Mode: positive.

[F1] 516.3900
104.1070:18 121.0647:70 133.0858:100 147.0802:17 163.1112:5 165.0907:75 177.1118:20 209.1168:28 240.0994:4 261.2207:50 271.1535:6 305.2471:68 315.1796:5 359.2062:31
Ion C28H54NO7+, likely [M+NH4]+ of C28H50O7; structure open. Retention 18.0 min.
Peak assignments: 121.0647 = C8H9O+; 147.0802 = C10H11O+; 163.1112 = C11H15O+; 165.0907 = C10H13O2+; 209.1168 = C12H17O3+; 261.2207 = C18H29O+; 271.1535 = C14H23O5+; 315.1796 = C16H27O6+; 359.2062 = C18H31O7+ (loss of C10H23N)

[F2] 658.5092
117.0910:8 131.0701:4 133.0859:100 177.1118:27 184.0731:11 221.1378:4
Ion C33H72NO11+, likely [M+NH4]+ of C33H68O11; structure open. Retention 18.0 min.
Chance of each structure for C33H68O11 [M+NH4]+: CC(C)CCCCCCCCCCOCCOCCOCCOCCOCCOCCOCCOCCOCCOCCO 24%; C13-Alcohol-10-ethoxylate, CCCCCCCCCCCCCOCCOCCOCCOCCOCCOCCOCCOCCOCCOCCO 20%; other 56%
Peak assignments: 117.0910 = C6H13O2+; 131.0701 = C6H11O3+; 133.0859 = C6H13O3+; 177.1118 = C8H17O4+; 184.0731 = C9H12O4+•; 221.1378 = C10H21O5+

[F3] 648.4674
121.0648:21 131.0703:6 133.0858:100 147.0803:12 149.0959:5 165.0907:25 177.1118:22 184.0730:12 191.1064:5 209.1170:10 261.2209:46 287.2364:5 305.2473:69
Ion C34H66NO10+, likely [M+NH4]+ of C34H62O10; structure open. Retention 17.9 min.
Chance of each structure for C34H62O10 [M+NH4]+: CCCCCCCCCCc1ccc(OCCOCCOCCOCCOCCOCCOCCOCCOCCO)cc1 (in silico) 15%; other 85%
Peak assignments: 121.0648 = C8H9O+; 131.0703 = C6H11O3+; 147.0803 = C10H11O+; 149.0959 = C10H13O+; 165.0907 = C10H13O2+; 184.0730 = C9H12O4+•; 191.1064 = C12H15O2+; 209.1170 = C12H17O3+; 261.2209 = C18H29O+; 287.2364 = C20H31O+; 305.2473 = C20H33O2+

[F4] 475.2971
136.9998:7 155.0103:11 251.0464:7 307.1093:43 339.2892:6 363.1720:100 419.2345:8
Ion C28H44O4P+, likely [M+H]+ of C28H43O4P; structure open. Class: Organic phosphoric acids and derivatives. Retention 16.4 min.
Chance of each structure for C28H43O4P [M+H]+: bis(2,4-ditert-butylphenyl) hydrogen phosphate, CC(C)(C)c1ccc(OP(=O)(O)Oc2ccc(C(C)(C)C)cc2C(C)(C)C)c(C(C)(C)C)c1 35%; other 65%
Peak assignments: 136.9998 = C3H6O4P+; 251.0464 = C12H12O4P+; 307.1093 = C16H20O4P+ (loss of C12H24); 363.1720 = C20H28O4P+ (loss of C8H16); 419.2345 = C24H36O4P+ (loss of C4H8)

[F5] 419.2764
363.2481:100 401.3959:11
Ion C23H40NaO5+, likely [M+Na]+ of C23H40O5; structure open. Another ion of the same compound would help confirm this. Retention 17.4 min.
Peak assignments: 363.2481 = C20H36NaO4+ (loss of C3H4O)

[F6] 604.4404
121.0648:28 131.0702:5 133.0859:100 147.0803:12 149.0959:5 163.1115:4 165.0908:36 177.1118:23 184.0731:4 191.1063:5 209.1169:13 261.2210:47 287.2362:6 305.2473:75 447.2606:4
Ion C32H62NO9+, likely [M+NH4]+ of C32H58O9; structure open. Retention 18.2 min.
Chance of each structure for C32H58O9 [M+NH4]+: CCCCCCCCCCc1ccc(OCCOCCOCCOCCOCCOCCOCCOCCO)cc1 (in silico) 7%; CCCCCCCC(C)(C)c1ccc(OCCOCCOCCOCCOCCOCCOCCOCCO)cc1 (in silico) 4%; other 89%
Peak assignments: 121.0648 = C8H9O+; 131.0702 = C6H11O3+; 147.0803 = C10H11O+; 149.0959 = C10H13O+; 163.1115 = C11H15O+; 165.0908 = C10H13O2+; 191.1063 = C12H15O2+; 209.1169 = C12H17O3+; 261.2210 = C18H29O+; 287.2362 = C20H31O+; 305.2473 = C20H33O2+; 447.2606 = C22H39O9+ (loss of C10H23N)

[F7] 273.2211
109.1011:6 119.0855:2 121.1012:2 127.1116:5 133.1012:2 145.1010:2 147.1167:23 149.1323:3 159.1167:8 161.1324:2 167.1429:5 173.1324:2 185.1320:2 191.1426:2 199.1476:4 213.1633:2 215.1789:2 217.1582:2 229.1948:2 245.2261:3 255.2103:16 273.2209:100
Ion formula C19H29O+; adduct and structure open. Retention 18.0 min.
Peak assignments: 109.1011 = C8H13+ (loss of C11H16O); 119.0855 = C9H11+ (loss of C10H18O); 121.1012 = C9H13+ (loss of C10H16O); 127.1116 = C8H15O+ (loss of C11H14); 133.1012 = C10H13+ (loss of C9H16O); 145.1010 = C11H13+ (loss of C8H16O); 147.1167 = C11H15+ (loss of C8H14O); 149.1323 = C11H17+ (loss of C8H12O); 159.1167 = C12H15+ (loss of C7H14O); 161.1324 = C12H17+ (loss of C7H12O); 167.1429 = C11H19O+ (loss of C8H10); 173.1324 = C13H17+ (loss of C6H12O); 185.1320 = C14H17+ (loss of C5H12O); 191.1426 = C13H19O+ (loss of C6H10); 199.1476 = C15H19+ (loss of C4H10O); 213.1633 = C16H21+ (loss of C3H8O); 215.1789 = C16H23+ (loss of C3H6O); 217.1582 = C15H21O+ (loss of C4H8); 229.1948 = C17H25+ (loss of C2H4O); 245.2261 = C18H29+ (loss of CO); 255.2103 = C19H27+ (loss of H2O); 273.2209 = C19H29O+ precursor

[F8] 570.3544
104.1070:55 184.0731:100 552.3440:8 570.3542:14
lysophosphatidylcholine; LPC 22:5; C30H52NO7P; [M+H]+. Retention 16.9 min.
Peak assignments: 104.1070 = C5H14NO+; 184.0731 = C5H15NO4P+; 552.3440 = C30H51NO6P+ (loss of H2O); 570.3542 = C30H53NO7P+ precursor

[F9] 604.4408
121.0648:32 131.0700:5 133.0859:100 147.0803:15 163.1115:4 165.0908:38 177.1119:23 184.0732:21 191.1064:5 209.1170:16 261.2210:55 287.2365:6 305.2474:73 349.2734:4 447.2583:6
Ion C32H62NO9+, likely [M+NH4]+ of C32H58O9; structure open. Retention 17.2 min.
Chance of each structure for C32H58O9 [M+NH4]+: CCCCCCCCCCc1ccc(OCCOCCOCCOCCOCCOCCOCCOCCO)cc1 (in silico) 7%; CCCCCCCC(C)(C)c1ccc(OCCOCCOCCOCCOCCOCCOCCOCCO)cc1 (in silico) 4%; other 89%
Peak assignments: 121.0648 = C8H9O+; 131.0700 = C6H11O3+; 147.0803 = C10H11O+; 163.1115 = C11H15O+; 165.0908 = C10H13O2+; 184.0732 = C9H12O4+•; 191.1064 = C12H15O2+; 209.1170 = C12H17O3+; 261.2210 = C18H29O+; 287.2365 = C20H31O+; 305.2474 = C20H33O2+; 447.2583 = C22H39O9+ (loss of C10H23N)

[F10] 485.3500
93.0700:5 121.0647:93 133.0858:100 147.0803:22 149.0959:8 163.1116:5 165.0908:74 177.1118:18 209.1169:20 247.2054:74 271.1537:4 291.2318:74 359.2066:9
Ion C27H49O7+, likely [M+H]+ of C27H48O7; structure open. Class: Phenol ethers. Retention 16.7 min.
Chance of each structure for C27H48O7 [M+H]+: CCCCCCCCCc1ccc(OCCOCCOCCOCCOCCOCCO)cc1 44%; CCCCCCC(C)(C)c1ccc(OCCOCCOCCOCCOCCOCCO)cc1 11%; CCCCCCCCCc1ccccc1OCCOCCOCCOCCOCCOCCO 9%; CCC(C)CCC(CC)c1ccc(OCCOCCOCCOCCOCCOCCO)cc1 5%; other 31%
Peak assignments: 93.0700 = C7H9+; 121.0647 = C8H9O+; 147.0803 = C10H11O+; 149.0959 = C10H13O+; 163.1116 = C11H15O+; 165.0908 = C10H13O2+; 209.1169 = C12H17O3+; 247.2054 = C17H27O+; 271.1537 = C14H23O5+; 291.2318 = C19H31O2+ (loss of C8H18O5); 359.2066 = C18H31O7+ (loss of C9H18)

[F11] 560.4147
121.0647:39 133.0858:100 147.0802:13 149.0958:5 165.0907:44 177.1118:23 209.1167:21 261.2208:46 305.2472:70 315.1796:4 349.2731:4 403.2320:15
Ion C30H58NO8+, likely [M+NH4]+ of C30H54O8; structure open. Retention 18.5 min.
Chance of each structure for C30H54O8 [M+NH4]+: CCCCCCCCCCc1ccc(OCCOCCOCCOCCOCCOCCOCCO)cc1 (in silico) 12%; other 88%
Peak assignments: 121.0647 = C8H9O+; 147.0802 = C10H11O+; 149.0958 = C10H13O+; 165.0907 = C10H13O2+; 209.1167 = C12H17O3+; 261.2208 = C18H29O+; 305.2472 = C20H33O2+; 315.1796 = C16H27O6+; 403.2320 = C20H35O8+ (loss of C10H23N)

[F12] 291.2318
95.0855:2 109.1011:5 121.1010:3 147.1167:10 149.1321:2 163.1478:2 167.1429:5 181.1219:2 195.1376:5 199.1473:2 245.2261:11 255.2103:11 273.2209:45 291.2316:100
Ion formula C19H31O2+; adduct and structure open. Retention 18.0 min.
Peak assignments: 95.0855 = C7H11+ (loss of C12H20O2); 109.1011 = C8H13+ (loss of C11H18O2); 121.1010 = C9H13+ (loss of C10H18O2); 147.1167 = C11H15+ (loss of C8H16O2); 149.1321 = C11H17+ (loss of C8H14O2); 163.1478 = C12H19+ (loss of C7H12O2); 167.1429 = C11H19O+ (loss of C8H12O); 181.1219 = C11H17O2+ (loss of C8H14); 195.1376 = C12H19O2+ (loss of C7H12); 245.2261 = C18H29+ (loss of CH2O2); 255.2103 = C19H27+ (loss of 2 H2O); 273.2209 = C19H29O+ (loss of H2O); 291.2316 = C19H31O2+ precursor

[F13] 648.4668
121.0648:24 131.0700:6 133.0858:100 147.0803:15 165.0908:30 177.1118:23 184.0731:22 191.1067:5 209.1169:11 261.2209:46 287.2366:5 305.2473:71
Ion C34H66NO10+, likely [M+NH4]+ of C34H62O10; structure open. Retention 16.9 min.
Chance of each structure for C34H62O10 [M+NH4]+: CCCCCCCCCCc1ccc(OCCOCCOCCOCCOCCOCCOCCOCCOCCO)cc1 (in silico) 15%; other 85%
Peak assignments: 121.0648 = C8H9O+; 131.0700 = C6H11O3+; 147.0803 = C10H11O+; 165.0908 = C10H13O2+; 184.0731 = C9H12O4+•; 191.1067 = C12H15O2+; 209.1169 = C12H17O3+; 261.2209 = C18H29O+; 287.2366 = C20H31O+; 305.2473 = C20H33O2+

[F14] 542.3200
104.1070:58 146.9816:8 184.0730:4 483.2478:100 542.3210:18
Ion C26H50NNaO7P+, likely [M+Na]+ of C26H50NO7P; structure open. Class: Glycerophospholipids. Retention 17.5 min.
Peak assignments: 104.1070 = C5H14NO+; 146.9816 = C2H5NaO4P+; 483.2478 = C23H41NaO7P+ (loss of C3H9N); 542.3210 = C26H50NNaO7P+ precursor

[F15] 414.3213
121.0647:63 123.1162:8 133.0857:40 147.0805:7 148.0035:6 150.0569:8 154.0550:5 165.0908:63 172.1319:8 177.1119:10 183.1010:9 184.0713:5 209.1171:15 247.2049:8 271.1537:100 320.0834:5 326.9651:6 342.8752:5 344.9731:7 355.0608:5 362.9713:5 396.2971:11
Ion C23H44NO5+, likely [M+NH4]+ of C23H40O5; structure open. Retention 18.1 min.
Chance of each structure for C23H40O5 [M+NH4]+: CCCCCCC(C)(C)c1ccc(OCCOCCOCCOCCO)cc1 12%; other 88%
Peak assignments: 121.0647 = C8H9O+; 123.1162 = C9H15+; 147.0805 = C10H11O+; 165.0908 = C10H13O2+; 172.1319 = C9H18NO2+; 183.1010 = C10H15O3+; 209.1171 = C12H17O3+; 271.1537 = C14H23O5+ (loss of C9H21N)

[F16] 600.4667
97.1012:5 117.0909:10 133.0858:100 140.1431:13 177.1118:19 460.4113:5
Polidocanol, CCCCCCCCCCCCOCCOCCOCCOCCOCCOCCOCCOCCOCCO or a close isomer (C30H62O10, [M+NH4]+). Retention 17.0 min.
Chance of each structure for C30H62O10 [M+NH4]+: Polidocanol, CCCCCCCCCCCCOCCOCCOCCOCCOCCOCCOCCOCCOCCO 45%; other 55%
Peak assignments: 97.1012 = C7H13+; 117.0909 = C6H13O2+; 133.0858 = C6H13O3+; 177.1118 = C8H17O4+

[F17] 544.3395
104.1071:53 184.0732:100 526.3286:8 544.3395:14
Lipid: LPC 20:4 (C28H50NO7P, [M+H]+). Retention 17.2 min.
Peak assignments: 104.1071 = C5H14NO+; 184.0732 = C5H15NO4P+; 526.3286 = C28H49NO6P+ (loss of H2O); 544.3395 = C28H51NO7P+ precursor

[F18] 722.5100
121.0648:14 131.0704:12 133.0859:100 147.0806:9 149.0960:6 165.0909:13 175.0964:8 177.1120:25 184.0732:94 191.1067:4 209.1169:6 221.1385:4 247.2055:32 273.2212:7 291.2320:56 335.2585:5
The ion is best explained as C41H73NO7P+. Retention 17.4 min.
Peak assignments: 121.0648 = C8H9O+; 131.0704 = C6H11O3+; 147.0806 = C10H11O+; 149.0960 = C10H13O+; 165.0909 = C10H13O2+; 175.0964 = C8H15O4+; 184.0732 = C5H15NO4P+; 191.1067 = C12H15O2+; 209.1169 = C12H17O3+; 247.2055 = C17H27O+; 273.2212 = C19H29O+; 291.2320 = C19H31O2+; 335.2585 = C21H35O3+

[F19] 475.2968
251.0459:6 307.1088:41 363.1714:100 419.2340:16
Ion C28H44O4P+, likely [M+H]+ of C28H43O4P; structure open. Class: Organic phosphoric acids and derivatives. Retention 18.5 min.
Chance of each structure for C28H43O4P [M+H]+: bis(2,4-ditert-butylphenyl) hydrogen phosphate, CC(C)(C)c1ccc(OP(=O)(O)Oc2ccc(C(C)(C)C)cc2C(C)(C)C)c(C(C)(C)C)c1 35%; other 65%
Peak assignments: 251.0459 = C12H12O4P+; 307.1088 = C16H20O4P+ (loss of C12H24); 363.1714 = C20H28O4P+ (loss of C8H16); 419.2340 = C24H36O4P+ (loss of C4H8)

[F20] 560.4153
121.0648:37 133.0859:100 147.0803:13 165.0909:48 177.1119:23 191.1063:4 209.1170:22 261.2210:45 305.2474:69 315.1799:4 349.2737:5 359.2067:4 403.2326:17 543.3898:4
Ion C30H58NO8+, likely [M+NH4]+ of C30H54O8; structure open. Retention 17.5 min.
Chance of each structure for C30H54O8 [M+NH4]+: CCCCCCCCCCc1ccc(OCCOCCOCCOCCOCCOCCOCCO)cc1 (in silico) 12%; other 88%
Peak assignments: 121.0648 = C8H9O+; 147.0803 = C10H11O+; 165.0909 = C10H13O2+; 191.1063 = C12H15O2+; 209.1170 = C12H17O3+; 261.2210 = C18H29O+; 305.2474 = C20H33O2+; 315.1799 = C16H27O6+; 359.2067 = C18H31O7+; 403.2326 = C20H35O8+ (loss of C10H23N); 543.3898 = C30H55O8+ (loss of NH3)

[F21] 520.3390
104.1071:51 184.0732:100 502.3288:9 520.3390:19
Level 3: LPC 18:2 | C26H50NO7P | [M+H]+. Retention 17.3 min.
Peak assignments: 104.1071 = C5H14NO+; 184.0732 = C5H15NO4P+; 502.3288 = C26H49NO6P+ (loss of H2O); 520.3390 = C26H51NO7P+ precursor

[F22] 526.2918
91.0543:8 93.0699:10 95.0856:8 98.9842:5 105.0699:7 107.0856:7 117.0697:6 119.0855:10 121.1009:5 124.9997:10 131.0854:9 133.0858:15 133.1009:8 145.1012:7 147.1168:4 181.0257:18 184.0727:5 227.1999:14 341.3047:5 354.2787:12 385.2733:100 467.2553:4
Ion formula C27H45NO7P+; adduct and structure open. Retention 17.3 min.
Peak assignments: 91.0543 = C7H7+; 93.0699 = C7H9+; 95.0856 = C7H11+; 98.9842 = H4O4P+; 105.0699 = C8H9+; 107.0856 = C8H11+; 117.0697 = C9H9+; 119.0855 = C9H11+; 121.1009 = C9H13+; 124.9997 = C2H6O4P+; 131.0854 = C10H11+; 133.1009 = C10H13+; 145.1012 = C11H13+; 147.1168 = C11H15+; 181.0257 = C5H10O5P+; 184.0727 = C5H15NO4P+; 227.1999 = C14H27O2+; 341.3047 = C21H41O3+ (loss of C6H4NO4P); 385.2733 = C25H37O3+ (loss of C2H8NO4P); 467.2553 = C25H40O6P+ (loss of C2H5NO)

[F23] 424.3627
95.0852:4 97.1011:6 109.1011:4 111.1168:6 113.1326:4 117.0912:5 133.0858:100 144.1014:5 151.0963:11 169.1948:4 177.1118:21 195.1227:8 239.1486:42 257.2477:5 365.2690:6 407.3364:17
Laureth-5, CCCCCCCCCCCCOCCOCCOCCOCCOCCO or a close isomer (C22H46O6, [M+NH4]+). Class: Organooxygen compounds. Retention 18.3 min.
Chance of each structure for C22H46O6 [M+NH4]+: Laureth-5, CCCCCCCCCCCCOCCOCCOCCOCCOCCO 38%; other 62%
Peak assignments: 95.0852 = C7H11+; 97.1011 = C7H13+; 109.1011 = C8H13+; 111.1168 = C8H15+; 113.1326 = C8H17+; 117.0912 = C6H13O2+; 151.0963 = C6H15O4+; 169.1948 = C12H25+; 195.1227 = C8H19O5+; 239.1486 = C10H23O6+ (loss of C12H27N); 407.3364 = C22H47O6+ (loss of NH3)

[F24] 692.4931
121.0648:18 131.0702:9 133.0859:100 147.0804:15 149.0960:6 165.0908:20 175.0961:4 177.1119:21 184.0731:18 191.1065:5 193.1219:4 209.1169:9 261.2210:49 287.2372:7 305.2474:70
Ion C36H70NO11+, likely [M+NH4]+ of C36H66O11; structure open. Retention 17.7 min.
Chance of each structure for C36H66O11 [M+NH4]+: CCCCCCCCCCc1ccc(OCCOCCOCCOCCOCCOCCOCCOCCOCCOCCO)cc1 (in silico) 19%; CCCCCCCCCCc1ccccc1OCCOCCOCCOCCOCCOCCOCCOCCOCCOCCO 4%; other 77%
Peak assignments: 121.0648 = C8H9O+; 131.0702 = C6H11O3+; 133.0859 = C6H13O3+; 147.0804 = C10H11O+; 149.0960 = C10H13O+; 165.0908 = C10H13O2+; 175.0961 = C8H15O4+; 177.1119 = C8H17O4+; 184.0731 = C9H12O4+•; 191.1065 = C12H15O2+; 193.1219 = C12H17O2+; 209.1169 = C12H17O3+; 261.2210 = C18H29O+; 287.2372 = C20H31O+; 305.2474 = C20H33O2+

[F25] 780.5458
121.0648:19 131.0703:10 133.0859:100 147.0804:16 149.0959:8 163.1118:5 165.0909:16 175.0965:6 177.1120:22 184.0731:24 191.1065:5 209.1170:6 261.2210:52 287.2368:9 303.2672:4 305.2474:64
Ion C40H78NO13+, likely [M+NH4]+ of C40H74O13; structure open. Class: Phenol ethers. Retention 17.4 min.
Chance of each structure for C40H74O13 [M+NH4]+: CCCCCCCCCCc1ccc(OCCOCCOCCOCCOCCOCCOCCOCCOCCOCCOCCOCCO)cc1 (in silico) 21%; CCCCCCCCCc1cc(C)ccc1OCCOCCOCCOCCOCCOCCOCCOCCOCCOCCOCCOCCO 3%; other 76%
Peak assignments: 121.0648 = C8H9O+; 131.0703 = C6H11O3+; 133.0859 = C6H13O3+; 147.0804 = C10H11O+; 149.0959 = C10H13O+; 163.1118 = C11H15O+; 165.0909 = C10H13O2+; 175.0965 = C8H15O4+; 177.1120 = C8H17O4+; 184.0731 = C9H12O4+•; 191.1065 = C12H15O2+; 209.1170 = C12H17O3+; 261.2210 = C18H29O+; 287.2368 = C20H31O+; 303.2672 = C21H35O+; 305.2474 = C20H33O2+

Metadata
Species: Mus musculus; MERS coronavirus
Mass spectrometer: LTQ Orbitrap Velos
This injection: strain: C57BL/6J-hDPP4; dose: 5x10^6 pfu; method: lipidomics LC-MS/MS positive mode, LTQ Orbitrap Velos, HSS T3; material: lung; treatment: icMERS-CoV MA1 infection, 5x10^6 pfu; time: day 4
Title: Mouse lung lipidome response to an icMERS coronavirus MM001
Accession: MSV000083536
